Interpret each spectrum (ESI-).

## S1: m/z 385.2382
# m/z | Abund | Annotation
149.0607 | 8 | C9H9O2-
202.0788 | 6 | 
341.2481 | 12 | C23H33O2- (CO2 lost)
385.2381 | 100 | C24H33O4- precursor
Call: C24H33O4-; most likely C24H34O4 as [M-H]-. No structure assigned. (p = 0.92).
Chance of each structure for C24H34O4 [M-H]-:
15% CC(=CCCC1(C)CCc2cc(O)cc(C)c2O1)CCC=C(C)CCC(=O)O
8% 12alpha-hydroxy-3-oxochola-4,6-dien-24-oate, CC(CCC(=O)O)C1CCC2C3C=CC4=CC(=O)CCC4(C)C3CC(O)C12C
77% other

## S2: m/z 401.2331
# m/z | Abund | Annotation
153.0194 | 14 | C7H5O4-
181.0144 | 100 | C8H5O5-
196.0378 | 67 | C9H8O5-•
202.0788 | 5 | 
Call: C24H33O5-; most likely C24H34O5 as [M-H]-. No structure assigned. (p = 0.98).
Chance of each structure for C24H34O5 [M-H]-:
14% COC(=O)c1cc(O)c(OCC=C(C)CCC=C(C)CCC=C(C)C)c(OC)c1 (in silico)
3% COC(=O)c1cc(OC)c(O)c(OCC=C(C)CCC=C(C)CCC=C(C)C)c1 (in silico)
83% other

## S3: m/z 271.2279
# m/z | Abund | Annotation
202.0788 | 7 | 
223.2070 | 6 | C15H27O- (CH4O2 lost)
225.2226 | 57 | C15H29O- (CH2O2 lost)
271.2281 | 100 | C16H31O3- precursor
Call: The ion is C16H31O3-. Likely class: Fatty Acyls. (p = 1.00).
